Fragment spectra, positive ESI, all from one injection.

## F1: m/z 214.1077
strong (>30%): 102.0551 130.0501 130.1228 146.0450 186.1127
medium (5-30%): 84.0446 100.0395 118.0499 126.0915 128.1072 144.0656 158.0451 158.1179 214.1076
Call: The ion is C10H16NO4+. Confidence 0.99. Retention 281 s.
Peak formulas, by exact mass: m/z 214.1076 C10H16NO4+ (precursor) | m/z 186.1127 C9H16NO3+ (CO lost) | m/z 158.1179 C8H16NO2+ (C2O2 lost) | m/z 158.0451 C6H8NO4+ (C4H8 lost) | m/z 146.0450 C5H8NO4+ (C5H8 lost) | m/z 144.0656 C6H10NO3+ (C4H6O lost) | m/z 130.1228 C7H16NO+ (C3O3 lost) | m/z 130.0501 C5H8NO3+ (C5H8O lost) | m/z 128.1072 C7H14NO+ (C3H2O3 lost) | m/z 126.0915 C7H12NO+ (C3H4O3 lost) | m/z 118.0499 C4H8NO3+ (C6H8O lost) | m/z 102.0551 C4H8NO2+ (C6H8O2 lost) | m/z 100.0395 C4H6NO2+ (C6H10O2 lost) | m/z 84.0446 C4H6NO+ (C6H10O3 lost)

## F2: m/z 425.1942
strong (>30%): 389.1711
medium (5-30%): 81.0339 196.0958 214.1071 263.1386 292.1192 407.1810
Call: Likely formula C20H28N2O8 ([M+H]+, ion C20H29N2O8+). Confidence 0.97. Retention 283 s.
Chance of each structure for C20H28N2O8 [M+H]+: O=C(O)C(Cc1ccccc1)NC(=O)C1CCCN1CC(=O)C(O)C(O)C(O)CO (in silico): 0.10 | O=C(O)C(Cc1ccccc1)NC(=O)C1CCCN1CC1(O)OC(CO)C(O)C1O (in silico): 0.09 | none of these: 0.81
Peak formulas, by exact mass: m/z 407.1810 C20H27N2O7+ (H2O lost) | m/z 389.1711 C20H25N2O6+ (2 H2O lost) | m/z 292.1192 C15H18NO5+ (C5H11NO3 lost) | m/z 263.1386 C14H19N2O3+ (C6H10O5 lost) | m/z 214.1071 C10H16NO4+ | m/z 196.0958 C10H14NO3+ | m/z 81.0339 C5H5O+

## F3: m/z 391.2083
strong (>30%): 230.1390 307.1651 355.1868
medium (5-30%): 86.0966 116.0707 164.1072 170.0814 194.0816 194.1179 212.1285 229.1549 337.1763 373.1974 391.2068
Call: Likely formula C17H30N2O8 ([M+H]+, ion C17H31N2O8+). Likely class: Carboxylic acids and derivatives. Confidence 0.99. Retention 283 s.
Chance of each structure for C17H30N2O8 [M+H]+: CC(C)CC(NCC(=O)C(O)C(O)C(O)CO)C(=O)N1CCCC1C(=O)O (in silico): 0.15 | none of these: 0.85
Peak formulas, by exact mass: m/z 391.2068 C17H31N2O8+ (precursor) | m/z 373.1974 C17H29N2O7+ (H2O lost) | m/z 355.1868 C17H27N2O6+ (2 H2O lost) | m/z 337.1763 C17H25N2O5+ (3 H2O lost) | m/z 307.1651 C16H23N2O4+ (CH8O4 lost) | m/z 230.1390 C11H20NO4+ (C6H11NO4 lost) | m/z 229.1549 C11H21N2O3+ (C6H10O5 lost) | m/z 212.1285 C11H18NO3+ (C6H13NO5 lost) | m/z 194.1179 C11H16NO2+ (C6H15NO6 lost) | m/z 194.0816 C10H12NO3+ (C7H19NO5 lost) | m/z 170.0814 C8H12NO3+ | m/z 164.1072 C10H14NO+ | m/z 116.0707 C5H10NO2+ | m/z 86.0966 C5H12N+

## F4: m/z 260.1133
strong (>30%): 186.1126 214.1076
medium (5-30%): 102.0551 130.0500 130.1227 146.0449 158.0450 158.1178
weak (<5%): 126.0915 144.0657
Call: The ion is C11H18NO6+. Confidence 1.00. Retention 283 s.
Peak formulas, by exact mass: m/z 214.1076 C10H16NO4+ (CH2O2 lost) | m/z 186.1126 C9H16NO3+ (C2H2O3 lost) | m/z 158.1178 C8H16NO2+ (C3H2O4 lost) | m/z 158.0450 C6H8NO4+ (C5H10O2 lost) | m/z 146.0449 C5H8NO4+ (C6H10O2 lost) | m/z 144.0657 C6H10NO3+ (C5H8O3 lost) | m/z 130.1227 C7H16NO+ (C4H2O5 lost) | m/z 130.0500 C5H8NO3+ (C6H10O3 lost) | m/z 126.0915 C7H12NO+ (C4H6O5 lost) | m/z 102.0551 C4H8NO2+ (C7H10O4 lost)

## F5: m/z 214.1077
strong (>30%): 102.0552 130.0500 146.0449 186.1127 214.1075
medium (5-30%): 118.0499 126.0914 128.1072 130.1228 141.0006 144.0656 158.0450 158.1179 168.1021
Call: The ion is C10H16NO4+. Confidence 0.99. Retention 287 s.
Peak formulas, by exact mass: m/z 214.1075 C10H16NO4+ (precursor) | m/z 186.1127 C9H16NO3+ (CO lost) | m/z 168.1021 C9H14NO2+ (CH2O2 lost) | m/z 158.1179 C8H16NO2+ (C2O2 lost) | m/z 158.0450 C6H8NO4+ (C4H8 lost) | m/z 146.0449 C5H8NO4+ (C5H8 lost) | m/z 144.0656 C6H10NO3+ (C4H6O lost) | m/z 130.1228 C7H16NO+ (C3O3 lost) | m/z 130.0500 C5H8NO3+ (C5H8O lost) | m/z 128.1072 C7H14NO+ (C3H2O3 lost) | m/z 126.0914 C7H12NO+ (C3H4O3 lost) | m/z 118.0499 C4H8NO3+ (C6H8O lost) | m/z 102.0552 C4H8NO2+ (C6H8O2 lost)

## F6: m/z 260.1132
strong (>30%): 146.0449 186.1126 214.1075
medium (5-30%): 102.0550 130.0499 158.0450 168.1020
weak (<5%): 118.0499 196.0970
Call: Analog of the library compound (CC(NC(CC(=O)O)C(=O)O)C(=O)O); mass difference +54.0470, +C4H6. Ion C11H18NO6+, neutral C11H17NO6. The formula is firmer than the structure. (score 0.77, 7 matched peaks). Retention 289 s.
Peak formulas, by exact mass: m/z 214.1075 C10H16NO4+ (CH2O2 lost) | m/z 196.0970 C10H14NO3+ (CH2O2 + H2O lost) | m/z 186.1126 C9H16NO3+ (C2H2O3 lost) | m/z 168.1020 C9H14NO2+ (C2H4O4 lost) | m/z 146.0449 C5H8NO4+ (C6H10O2 lost) | m/z 118.0499 C4H8NO3+ (C7H10O3 lost)

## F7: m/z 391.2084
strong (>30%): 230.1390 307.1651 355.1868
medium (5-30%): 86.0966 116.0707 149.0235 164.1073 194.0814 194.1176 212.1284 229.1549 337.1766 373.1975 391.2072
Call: Likely formula C17H30N2O8 ([M+H]+, ion C17H31N2O8+). Confidence 0.99. Retention 289 s.
Chance of each structure for C17H30N2O8 [M+H]+: CC(C)CC(NCC(=O)C(O)C(O)C(O)CO)C(=O)N1CCCC1C(=O)O (in silico): 0.15 | none of these: 0.85
Peak formulas, by exact mass: m/z 391.2072 C17H31N2O8+ (precursor) | m/z 373.1975 C17H29N2O7+ (H2O lost) | m/z 355.1868 C17H27N2O6+ (2 H2O lost) | m/z 337.1766 C17H25N2O5+ (3 H2O lost) | m/z 307.1651 C16H23N2O4+ (CH8O4 lost) | m/z 230.1390 C11H20NO4+ (C6H11NO4 lost) | m/z 229.1549 C11H21N2O3+ (C6H10O5 lost) | m/z 212.1284 C11H18NO3+ (C6H13NO5 lost) | m/z 194.1176 C11H16NO2+ (C6H15NO6 lost) | m/z 194.0814 C10H12NO3+ (C7H19NO5 lost) | m/z 164.1073 C10H14NO+ | m/z 149.0235 C8H5O3+ | m/z 116.0707 C5H10NO2+ | m/z 86.0966 C5H12N+

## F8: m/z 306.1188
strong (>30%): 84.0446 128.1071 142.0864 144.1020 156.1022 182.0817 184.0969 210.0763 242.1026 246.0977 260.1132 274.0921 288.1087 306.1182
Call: The ion is C12H20NO8+. Confidence 1.00. Retention 290 s.
Peak formulas, by exact mass: m/z 306.1182 C12H20NO8+ (precursor) | m/z 288.1087 C12H18NO7+ (H2O lost) | m/z 274.0921 C11H16NO7+ (CH4O lost) | m/z 260.1132 C11H18NO6+ (CH2O2 lost) | m/z 246.0977 C10H16NO6+ (C2H4O2 lost) | m/z 242.1026 C11H16NO5+ (CH2O2 + H2O lost) | m/z 210.0763 C10H12NO4+ (C2H8O4 lost) | m/z 184.0969 C9H14NO3+ (C3H6O5 lost) | m/z 182.0817 C9H12NO3+ (C3H8O5 lost) | m/z 156.1022 C8H14NO2+ (C4H6O6 lost) | m/z 144.1020 C7H14NO2+ (C5H6O6 lost) | m/z 142.0864 C7H12NO2+ (C5H8O6 lost) | m/z 128.1071 C7H14NO+ (C5H6O7 lost) | m/z 84.0446 C4H6NO+

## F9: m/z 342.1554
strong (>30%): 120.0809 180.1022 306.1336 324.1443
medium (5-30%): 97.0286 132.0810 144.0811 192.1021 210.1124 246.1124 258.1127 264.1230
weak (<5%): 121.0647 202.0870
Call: Level 3: related to the [M+H]+ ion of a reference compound, O=CC(NC(Cc1ccccc1)C(=O)O)C(O)C(O)C(O)CO, with +CH2 (+14.0157 Da). Likely C16H23NO7, observed as [M+H]+. The link is tentative. Retention 291 s.
Peak formulas, by exact mass: m/z 324.1443 C16H22NO6+ (H2O lost) | m/z 306.1336 C16H20NO5+ (2 H2O lost) | m/z 264.1230 C14H18NO4+ (C2H6O3 lost) | m/z 258.1127 C15H16NO3+ (CH8O4 lost) | m/z 246.1124 C14H16NO3+ (C2H8O4 lost) | m/z 192.1021 C11H14NO2+ (C5H10O5 lost) | m/z 180.1022 C10H14NO2+ (C6H10O5 lost) | m/z 144.0811 C10H10N+ (C6H14O7 lost) | m/z 132.0810 C9H10N+ | m/z 121.0647 C8H9O+ | m/z 120.0809 C8H10N+ | m/z 97.0286 C5H5O2+

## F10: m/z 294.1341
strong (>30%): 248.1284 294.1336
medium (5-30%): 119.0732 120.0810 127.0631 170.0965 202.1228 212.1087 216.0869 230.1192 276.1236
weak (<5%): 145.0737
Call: Likely formula C15H19NO5 ([M+H]+, ion C15H20NO5+). Confidence 0.96. Retention 292 s.
Peak formulas, by exact mass: m/z 294.1336 C15H20NO5+ (precursor) | m/z 276.1236 C15H18NO4+ (H2O lost) | m/z 248.1284 C14H18NO3+ (CH2O2 lost) | m/z 230.1192 C14H16NO2+ (CH2O2 + H2O lost) | m/z 216.0869 C9H14NO5+ (C6H6 lost) | m/z 202.1228 C13H16NO+ (C2H4O4 lost) | m/z 170.0965 C12H12N+ (C3H8O5 lost) | m/z 120.0810 C8H10N+ (C7H10O5 lost) | m/z 119.0732 C8H9N+•

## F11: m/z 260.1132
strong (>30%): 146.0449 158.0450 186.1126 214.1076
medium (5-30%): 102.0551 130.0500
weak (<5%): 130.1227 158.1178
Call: The ion is C11H18NO6+. Likely class: Carboxylic acids and derivatives. Confidence 1.00. Retention 295 s.
Peak formulas, by exact mass: m/z 214.1076 C10H16NO4+ (CH2O2 lost) | m/z 186.1126 C9H16NO3+ (C2H2O3 lost) | m/z 158.1178 C8H16NO2+ (C3H2O4 lost) | m/z 158.0450 C6H8NO4+ (C5H10O2 lost) | m/z 146.0449 C5H8NO4+ (C6H10O2 lost) | m/z 130.1227 C7H16NO+ (C4H2O5 lost) | m/z 130.0500 C5H8NO3+ (C6H10O3 lost) | m/z 102.0551 C4H8NO2+ (C7H10O4 lost)

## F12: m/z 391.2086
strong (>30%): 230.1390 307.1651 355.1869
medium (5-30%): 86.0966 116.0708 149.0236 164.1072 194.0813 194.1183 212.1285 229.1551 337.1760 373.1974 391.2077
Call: Likely formula C17H30N2O8 ([M+H]+, ion C17H31N2O8+). Confidence 0.99. Retention 295 s.
Chance of each structure for C17H30N2O8 [M+H]+: CC(C)CC(NCC(=O)C(O)C(O)C(O)CO)C(=O)N1CCCC1C(=O)O (in silico): 0.15 | none of these: 0.85
Peak formulas, by exact mass: m/z 391.2077 C17H31N2O8+ (precursor) | m/z 373.1974 C17H29N2O7+ (H2O lost) | m/z 355.1869 C17H27N2O6+ (2 H2O lost) | m/z 337.1760 C17H25N2O5+ (3 H2O lost) | m/z 307.1651 C16H23N2O4+ (CH8O4 lost) | m/z 230.1390 C11H20NO4+ (C6H11NO4 lost) | m/z 229.1551 C11H21N2O3+ (C6H10O5 lost) | m/z 212.1285 C11H18NO3+ (C6H13NO5 lost) | m/z 194.1183 C11H16NO2+ (C6H15NO6 lost) | m/z 194.0813 C10H12NO3+ (C7H19NO5 lost) | m/z 164.1072 C10H14NO+ | m/z 149.0236 C8H5O3+ | m/z 116.0708 C5H10NO2+ | m/z 86.0966 C5H12N+

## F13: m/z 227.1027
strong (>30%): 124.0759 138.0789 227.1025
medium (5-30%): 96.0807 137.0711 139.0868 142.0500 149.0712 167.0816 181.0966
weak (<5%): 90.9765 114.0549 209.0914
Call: The ion is C10H15N2O4+. Confidence 1.00. Retention 296 s.
Peak formulas, by exact mass: m/z 227.1025 C10H15N2O4+ (precursor) | m/z 209.0914 C10H13N2O3+ (H2O lost) | m/z 181.0966 C9H13N2O2+ (CH2O2 lost) | m/z 167.0816 C8H11N2O2+ (C2H4O2 lost) | m/z 149.0712 C8H9N2O+ (C2H6O3 lost) | m/z 142.0500 C6H8NO3+ (C4H7NO lost) | m/z 139.0868 C7H11N2O+ (C3H4O3 lost) | m/z 138.0789 C7H10N2O+• | m/z 137.0711 C7H9N2O+ (C3H6O3 lost) | m/z 124.0759 C7H10NO+ (C3H5NO3 lost) | m/z 114.0549 C5H8NO2+ (C5H7NO2 lost) | m/z 96.0807 C6H10N+ (C4H5NO4 lost)

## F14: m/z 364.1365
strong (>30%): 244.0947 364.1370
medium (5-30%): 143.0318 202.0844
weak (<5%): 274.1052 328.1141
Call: Likely formula C16H23NO7 ([M+Na]+, ion C16H23NNaO7+). Confidence 0.95. Retention 297 s.
Chance of each structure for C16H23NO7 [M+Na]+: COc1cc(C=CCNC(C=O)C(O)C(O)C(O)CO)ccc1O: 0.30 | COC(=O)C(Cc1ccccc1)NC(C=O)C(O)C(O)C(O)CO (in silico): 0.09 | none of these: 0.61
Peak formulas, by exact mass: m/z 364.1370 C16H23NNaO7+ (precursor) | m/z 274.1052 C13H17NNaO4+ (C3H6O3 lost) | m/z 244.0947 C12H15NNaO3+ (C4H8O4 lost) | m/z 202.0844 C10H13NNaO2+ (C6H10O5 lost) | m/z 143.0318 C4H8NaO4+

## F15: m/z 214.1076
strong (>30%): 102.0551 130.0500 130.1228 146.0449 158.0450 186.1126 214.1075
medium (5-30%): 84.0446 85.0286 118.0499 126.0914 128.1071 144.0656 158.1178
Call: The ion is C10H16NO4+. Confidence 0.99. Retention 298 s.
Peak formulas, by exact mass: m/z 214.1075 C10H16NO4+ (precursor) | m/z 186.1126 C9H16NO3+ (CO lost) | m/z 158.1178 C8H16NO2+ (C2O2 lost) | m/z 158.0450 C6H8NO4+ (C4H8 lost) | m/z 146.0449 C5H8NO4+ (C5H8 lost) | m/z 144.0656 C6H10NO3+ (C4H6O lost) | m/z 130.1228 C7H16NO+ (C3O3 lost) | m/z 130.0500 C5H8NO3+ (C5H8O lost) | m/z 128.1071 C7H14NO+ (C3H2O3 lost) | m/z 126.0914 C7H12NO+ (C3H4O3 lost) | m/z 118.0499 C4H8NO3+ (C6H8O lost) | m/z 102.0551 C4H8NO2+ (C6H8O2 lost) | m/z 85.0286 C4H5O2+ (C6H11NO2 lost) | m/z 84.0446 C4H6NO+ (C6H10O3 lost)

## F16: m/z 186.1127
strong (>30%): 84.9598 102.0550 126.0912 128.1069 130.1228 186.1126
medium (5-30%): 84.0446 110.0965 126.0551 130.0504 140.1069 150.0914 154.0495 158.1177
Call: The ion is C9H16NO3+. Confidence 0.95. Retention 299 s.
Peak formulas, by exact mass: m/z 186.1126 C9H16NO3+ (precursor) | m/z 158.1177 C8H16NO2+ (CO lost) | m/z 150.0914 C9H12NO+ (2 H2O lost) | m/z 140.1069 C8H14NO+ (CH2O2 lost) | m/z 130.1228 C7H16NO+ (C2O2 lost) | m/z 130.0504 C5H8NO3+ (C4H8 lost) | m/z 128.1069 C7H14NO+ (C2H2O2 lost) | m/z 126.0912 C7H12NO+ (C2H4O2 lost) | m/z 126.0551 C6H8NO2+ (C3H8O lost) | m/z 110.0965 C7H12N+ (C2H4O3 lost) | m/z 102.0550 C4H8NO2+ (C5H8O lost) | m/z 84.0446 C4H6NO+ (C5H10O2 lost)

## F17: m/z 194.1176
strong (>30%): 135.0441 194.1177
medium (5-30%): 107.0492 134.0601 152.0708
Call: The ion is C11H16NO2+. Confidence 1.00. Retention 301 s.
Chance of each structure: isoproterenol, CC(C)NCC(O)c1ccc(O)c(O)c1 as [M+H-H2O]+: 0.14 | 2-phenyl-2-(propan-2-ylamino)acetic acid, CC(C)NC(C(=O)O)c1ccccc1 as [M+H]+: 0.06 | (4-carboxyphenyl)methyl-trimethylazanium, C[N+](C)(C)Cc1ccc(C(=O)O)cc1 as [M]+: 0.05 | 2-phenyl-2-(propylamino)acetic acid, CCCNC(C(=O)O)c1ccccc1 as [M+H]+: 0.04 | none of these: 0.71
Peak formulas, by exact mass: m/z 194.1177 C11H16NO2+ (precursor) | m/z 152.0708 C8H10NO2+ (C3H6 lost) | m/z 135.0441 C8H7O2+ (C3H9N lost) | m/z 134.0601 C8H8NO+ (C3H8O lost) | m/z 107.0492 C7H7O+ (C4H9NO lost)

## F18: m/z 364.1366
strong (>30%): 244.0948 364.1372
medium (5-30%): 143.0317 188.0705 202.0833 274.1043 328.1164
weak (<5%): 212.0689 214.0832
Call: Likely formula C16H23NO7 ([M+Na]+, ion C16H23NNaO7+). Confidence 0.95. Retention 303 s.
Chance of each structure for C16H23NO7 [M+Na]+: COc1cc(C=CCNC(C=O)C(O)C(O)C(O)CO)ccc1O: 0.30 | COC(=O)C(Cc1ccccc1)NC(C=O)C(O)C(O)C(O)CO (in silico): 0.09 | none of these: 0.61
Peak formulas, by exact mass: m/z 364.1372 C16H23NNaO7+ (precursor) | m/z 274.1043 C13H17NNaO4+ (C3H6O3 lost) | m/z 244.0948 C12H15NNaO3+ (C4H8O4 lost) | m/z 214.0832 C11H13NNaO2+ (C5H10O5 lost) | m/z 212.0689 C11H11NNaO2+ (C5H12O5 lost) | m/z 202.0833 C10H13NNaO2+ (C6H10O5 lost) | m/z 188.0705 C11H10NO2+ (C5H13NaO5 lost) | m/z 143.0317 C4H8NaO4+

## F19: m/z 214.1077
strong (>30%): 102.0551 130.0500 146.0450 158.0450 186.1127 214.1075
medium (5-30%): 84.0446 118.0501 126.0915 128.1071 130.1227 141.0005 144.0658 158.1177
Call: The ion is C10H16NO4+. Confidence 0.99. Retention 304 s.
Peak formulas, by exact mass: m/z 214.1075 C10H16NO4+ (precursor) | m/z 186.1127 C9H16NO3+ (CO lost) | m/z 158.1177 C8H16NO2+ (C2O2 lost) | m/z 158.0450 C6H8NO4+ (C4H8 lost) | m/z 146.0450 C5H8NO4+ (C5H8 lost) | m/z 144.0658 C6H10NO3+ (C4H6O lost) | m/z 130.1227 C7H16NO+ (C3O3 lost) | m/z 130.0500 C5H8NO3+ (C5H8O lost) | m/z 128.1071 C7H14NO+ (C3H2O3 lost) | m/z 126.0915 C7H12NO+ (C3H4O3 lost) | m/z 118.0501 C4H8NO3+ (C6H8O lost) | m/z 102.0551 C4H8NO2+ (C6H8O2 lost) | m/z 84.0446 C4H6NO+ (C6H10O3 lost)

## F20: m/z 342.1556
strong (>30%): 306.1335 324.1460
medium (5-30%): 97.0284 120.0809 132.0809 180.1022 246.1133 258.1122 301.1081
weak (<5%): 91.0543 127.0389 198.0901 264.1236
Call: Likely formula C16H23NO7 ([M+H]+, ion C16H24NO7+). Confidence 0.97. Retention 305 s.
Chance of each structure for C16H23NO7 [M+H]+: COC(=O)C(Cc1ccccc1)NCC(=O)C(O)C(O)C(O)CO: 0.20 | COC(=O)C(Cc1ccccc1)NCC1(O)OC(CO)C(O)C1O (in silico): 0.06 | none of these: 0.74
Peak formulas, by exact mass: m/z 324.1460 C16H22NO6+ (H2O lost) | m/z 306.1335 C16H20NO5+ (2 H2O lost) | m/z 264.1236 C14H18NO4+ (C2H6O3 lost) | m/z 258.1122 C15H16NO3+ (CH8O4 lost) | m/z 246.1133 C14H16NO3+ (C2H8O4 lost) | m/z 180.1022 C10H14NO2+ (C6H10O5 lost) | m/z 132.0809 C9H10N+ | m/z 127.0389 C6H7O3+ | m/z 120.0809 C8H10N+ | m/z 97.0284 C5H5O2+ | m/z 91.0543 C7H7+

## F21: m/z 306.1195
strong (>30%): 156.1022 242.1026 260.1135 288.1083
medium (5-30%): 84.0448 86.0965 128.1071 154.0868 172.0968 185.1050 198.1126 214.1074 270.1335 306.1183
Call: Likely formula C12H19NO8 ([M+H]+, ion C12H20NO8+). Confidence 0.96. Retention 305 s.
Peak formulas, by exact mass: m/z 306.1183 C12H20NO8+ (precursor) | m/z 288.1083 C12H18NO7+ (H2O lost) | m/z 260.1135 C11H18NO6+ (CH2O2 lost) | m/z 242.1026 C11H16NO5+ (CH2O2 + H2O lost) | m/z 214.1074 C10H16NO4+ (C2H4O4 lost) | m/z 198.1126 C10H16NO3+ (C2H4O5 lost) | m/z 172.0968 C8H14NO3+ (C4H6O5 lost) | m/z 156.1022 C8H14NO2+ (C4H6O6 lost) | m/z 154.0868 C8H12NO2+ (C4H8O6 lost) | m/z 128.1071 C7H14NO+ (C5H6O7 lost) | m/z 86.0965 C5H12N+ | m/z 84.0448 C4H6NO+

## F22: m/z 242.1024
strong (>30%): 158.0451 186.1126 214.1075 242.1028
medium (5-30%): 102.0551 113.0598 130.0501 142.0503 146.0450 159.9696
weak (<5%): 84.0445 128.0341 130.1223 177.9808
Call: The ion is C11H16NO5+. Confidence 0.99. Retention 306 s.
Peak formulas, by exact mass: m/z 242.1028 C11H16NO5+ (precursor) | m/z 214.1075 C10H16NO4+ (CO lost) | m/z 186.1126 C9H16NO3+ (C2O2 lost) | m/z 158.0451 C6H8NO4+ (C5H8O lost) | m/z 146.0450 C5H8NO4+ (C6H8O lost) | m/z 142.0503 C6H8NO3+ (C5H8O2 lost) | m/z 130.0501 C5H8NO3+ (C6H8O2 lost) | m/z 128.0341 C5H6NO3+ (C6H10O2 lost) | m/z 113.0598 C6H9O2+ (C5H7NO3 lost) | m/z 102.0551 C4H8NO2+ (C7H8O3 lost) | m/z 84.0445 C4H6NO+ (C7H10O4 lost)

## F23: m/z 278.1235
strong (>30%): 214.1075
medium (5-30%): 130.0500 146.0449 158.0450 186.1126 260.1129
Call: Likely formula C11H19NO7 ([M+H]+, ion C11H20NO7+). Likely class: Carboxylic acids and derivatives. Confidence 1.00. Retention 307 s.
Chance of each structure for C11H19NO7 [M+H]+: CC(C)CC(NC(C(=O)O)C(O)CC(=O)O)C(=O)O (in silico): 0.13 | CC(C)CC(NC(CC(O)C(=O)O)C(=O)O)C(=O)O (in silico): 0.06 | none of these: 0.81
Peak formulas, by exact mass: m/z 260.1129 C11H18NO6+ (H2O lost) | m/z 214.1075 C10H16NO4+ (CH2O2 + H2O lost) | m/z 186.1126 C9H16NO3+ (C2H4O4 lost) | m/z 158.0450 C6H8NO4+ (C5H12O3 lost) | m/z 146.0449 C5H8NO4+ (C6H12O3 lost) | m/z 130.0500 C5H8NO3+ (C6H12O4 lost)

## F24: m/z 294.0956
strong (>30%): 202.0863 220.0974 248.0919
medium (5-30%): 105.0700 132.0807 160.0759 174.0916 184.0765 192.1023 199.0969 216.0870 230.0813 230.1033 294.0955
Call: The ion is C14H16NO6+. Confidence 1.00. Retention 307 s.
Peak formulas, by exact mass: m/z 294.0955 C14H16NO6+ (precursor) | m/z 248.0919 C13H14NO4+ (CH2O2 lost) | m/z 230.0813 C13H12NO3+ (CH2O2 + H2O lost) | m/z 220.0974 C12H14NO3+ (C2H2O3 lost) | m/z 202.0863 C12H12NO2+ (C2H4O4 lost) | m/z 192.1023 C11H14NO2+ (C3H2O4 lost) | m/z 184.0765 C12H10NO+ (C2H6O5 lost) | m/z 174.0916 C11H12NO+ (C3H4O5 lost) | m/z 160.0759 C10H10NO+ (C4H6O5 lost) | m/z 132.0807 C9H10N+ (C5H6O6 lost) | m/z 105.0700 C8H9+ (C6H7NO6 lost)

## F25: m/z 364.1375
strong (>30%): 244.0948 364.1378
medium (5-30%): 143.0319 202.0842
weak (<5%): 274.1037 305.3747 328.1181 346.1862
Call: Likely formula C16H23NO7 ([M+Na]+, ion C16H23NNaO7+). Confidence 0.95. Retention 309 s.
Chance of each structure for C16H23NO7 [M+Na]+: COc1cc(C=CCNC(C=O)C(O)C(O)C(O)CO)ccc1O: 0.30 | COC(=O)C(Cc1ccccc1)NC(C=O)C(O)C(O)C(O)CO (in silico): 0.09 | none of these: 0.61
Peak formulas, by exact mass: m/z 364.1378 C16H23NNaO7+ (precursor) | m/z 274.1037 C13H17NNaO4+ (C3H6O3 lost) | m/z 244.0948 C12H15NNaO3+ (C4H8O4 lost) | m/z 202.0842 C10H13NNaO2+ (C6H10O5 lost) | m/z 143.0319 C4H8NaO4+

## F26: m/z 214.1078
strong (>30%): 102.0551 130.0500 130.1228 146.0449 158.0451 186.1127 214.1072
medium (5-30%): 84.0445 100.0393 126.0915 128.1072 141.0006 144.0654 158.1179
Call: The ion is C10H16NO4+. Confidence 0.99. Retention 309 s.
Peak formulas, by exact mass: m/z 214.1072 C10H16NO4+ (precursor) | m/z 186.1127 C9H16NO3+ (CO lost) | m/z 158.1179 C8H16NO2+ (C2O2 lost) | m/z 158.0451 C6H8NO4+ (C4H8 lost) | m/z 146.0449 C5H8NO4+ (C5H8 lost) | m/z 144.0654 C6H10NO3+ (C4H6O lost) | m/z 130.1228 C7H16NO+ (C3O3 lost) | m/z 130.0500 C5H8NO3+ (C5H8O lost) | m/z 128.1072 C7H14NO+ (C3H2O3 lost) | m/z 126.0915 C7H12NO+ (C3H4O3 lost) | m/z 102.0551 C4H8NO2+ (C6H8O2 lost) | m/z 100.0393 C4H6NO2+ (C6H10O2 lost) | m/z 84.0445 C4H6NO+ (C6H10O3 lost)

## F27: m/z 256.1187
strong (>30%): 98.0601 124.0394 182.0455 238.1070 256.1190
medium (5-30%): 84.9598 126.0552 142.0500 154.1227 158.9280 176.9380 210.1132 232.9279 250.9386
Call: Likely formula C12H17NO5 ([M+H]+, ion C12H18NO5+). Confidence 0.70. Retention 311 s.
Peak formulas, by exact mass: m/z 256.1190 C12H18NO5+ (precursor) | m/z 238.1070 C12H16NO4+ (H2O lost) | m/z 210.1132 C11H16NO3+ (CH2O2 lost) | m/z 182.0455 C8H8NO4+ (C4H10O lost) | m/z 154.1227 C9H16NO+ (C3H2O4 lost) | m/z 142.0500 C6H8NO3+ (C6H10O2 lost) | m/z 126.0552 C6H8NO2+ (C6H10O3 lost) | m/z 124.0394 C6H6NO2+ (C6H12O3 lost) | m/z 98.0601 C5H8NO+ (C7H10O4 lost)

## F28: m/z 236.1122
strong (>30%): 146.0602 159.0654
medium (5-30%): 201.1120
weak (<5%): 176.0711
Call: The ion is C9H18NO6+. Confidence 1.00. Retention 311 s.
Peak formulas, by exact mass: m/z 159.0654 C7H11O4+ (C2H7NO2 lost)

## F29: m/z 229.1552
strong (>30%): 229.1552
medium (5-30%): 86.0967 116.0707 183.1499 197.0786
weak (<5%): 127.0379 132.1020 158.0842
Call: Likely formula C11H20N2O3 ([M+H]+, ion C11H21N2O3+). Confidence 0.93. Retention 312 s.
Peak formulas, by exact mass: m/z 229.1552 C11H21N2O3+ (precursor) | m/z 183.1499 C10H19N2O+ (CH2O2 lost) | m/z 132.1020 C6H14NO2+ (C5H7NO lost) | m/z 116.0707 C5H10NO2+ (C6H11NO lost) | m/z 86.0967 C5H12N+ (C6H9NO3 lost)

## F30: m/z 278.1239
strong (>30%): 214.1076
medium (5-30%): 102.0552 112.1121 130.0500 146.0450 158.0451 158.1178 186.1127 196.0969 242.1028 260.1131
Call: Likely formula C11H19NO7 ([M+H]+, ion C11H20NO7+). Likely class: Carboxylic acids and derivatives. Confidence 1.00. Retention 312 s.
Chance of each structure for C11H19NO7 [M+H]+: CC(C)CC(NC(C(=O)O)C(O)CC(=O)O)C(=O)O (in silico): 0.13 | CC(C)CC(NC(CC(O)C(=O)O)C(=O)O)C(=O)O (in silico): 0.06 | none of these: 0.81
Peak formulas, by exact mass: m/z 260.1131 C11H18NO6+ (H2O lost) | m/z 242.1028 C11H16NO5+ (2 H2O lost) | m/z 214.1076 C10H16NO4+ (CH2O2 + H2O lost) | m/z 196.0969 C10H14NO3+ (CH6O4 lost) | m/z 186.1127 C9H16NO3+ (C2H4O4 lost) | m/z 158.1178 C8H16NO2+ (C3H4O5 lost) | m/z 158.0451 C6H8NO4+ (C5H12O3 lost) | m/z 146.0450 C5H8NO4+ (C6H12O3 lost) | m/z 130.0500 C5H8NO3+ (C6H12O4 lost) | m/z 112.1121 C7H14N+ (C4H6O7 lost) | m/z 102.0552 C4H8NO2+ (C7H12O5 lost)

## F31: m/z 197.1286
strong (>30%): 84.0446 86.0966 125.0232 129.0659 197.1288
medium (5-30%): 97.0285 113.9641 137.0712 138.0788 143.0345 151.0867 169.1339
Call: Best structure, with high confidence: Fasoracetam, O=C1CCC(C(=O)N2CCCCC2)N1 (C10H16N2O2, [M+H]+). Likely class: Carboxylic acids and derivatives. Confidence 0.94. Retention 313 s.
Chance of each structure for C10H16N2O2 [M+H]+: Fasoracetam, O=C1CCC(C(=O)N2CCCCC2)N1: 0.94 | none of these: 0.06
Peak formulas, by exact mass: m/z 197.1288 C10H17N2O2+ (precursor) | m/z 169.1339 C9H17N2O+ (CO lost) | m/z 151.0867 C8H11N2O+ (C2H6O lost) | m/z 138.0788 C7H10N2O+• | m/z 137.0712 C7H9N2O+ (C3H8O lost) | m/z 129.0659 C5H9N2O2+ (C5H8 lost) | m/z 97.0285 C5H5O2+ (C5H12N2 lost) | m/z 86.0966 C5H12N+ from *N1CCCCC1 | m/z 84.0446 C4H6NO+ from *C1CCC(=O)N1

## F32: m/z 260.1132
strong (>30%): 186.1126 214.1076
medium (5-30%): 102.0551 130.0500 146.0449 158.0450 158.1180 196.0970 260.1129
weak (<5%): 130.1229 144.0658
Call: The ion is C11H18NO6+. Confidence 1.00. Retention 313 s.
Peak formulas, by exact mass: m/z 260.1129 C11H18NO6+ (precursor) | m/z 214.1076 C10H16NO4+ (CH2O2 lost) | m/z 196.0970 C10H14NO3+ (CH2O2 + H2O lost) | m/z 186.1126 C9H16NO3+ (C2H2O3 lost) | m/z 158.1180 C8H16NO2+ (C3H2O4 lost) | m/z 158.0450 C6H8NO4+ (C5H10O2 lost) | m/z 146.0449 C5H8NO4+ (C6H10O2 lost) | m/z 144.0658 C6H10NO3+ (C5H8O3 lost) | m/z 130.1229 C7H16NO+ (C4H2O5 lost) | m/z 130.0500 C5H8NO3+ (C6H10O3 lost) | m/z 102.0551 C4H8NO2+ (C7H10O4 lost)

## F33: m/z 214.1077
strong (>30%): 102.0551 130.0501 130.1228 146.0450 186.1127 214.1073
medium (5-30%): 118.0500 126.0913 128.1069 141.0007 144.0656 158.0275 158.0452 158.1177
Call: The ion is C10H16NO4+. Confidence 0.99. Retention 314 s.
Peak formulas, by exact mass: m/z 214.1073 C10H16NO4+ (precursor) | m/z 186.1127 C9H16NO3+ (CO lost) | m/z 158.1177 C8H16NO2+ (C2O2 lost) | m/z 158.0452 C6H8NO4+ (C4H8 lost) | m/z 146.0450 C5H8NO4+ (C5H8 lost) | m/z 144.0656 C6H10NO3+ (C4H6O lost) | m/z 130.1228 C7H16NO+ (C3O3 lost) | m/z 130.0501 C5H8NO3+ (C5H8O lost) | m/z 128.1069 C7H14NO+ (C3H2O3 lost) | m/z 126.0913 C7H12NO+ (C3H4O3 lost) | m/z 118.0500 C4H8NO3+ (C6H8O lost) | m/z 102.0551 C4H8NO2+ (C6H8O2 lost)

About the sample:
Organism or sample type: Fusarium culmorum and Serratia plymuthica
Acquired on: Q-Exactive
Preparation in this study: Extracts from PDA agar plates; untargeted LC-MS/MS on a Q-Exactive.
Medium: PDA agar
Treatment: co-culture interaction zone
Study: Fusarium - Serratia Interaction
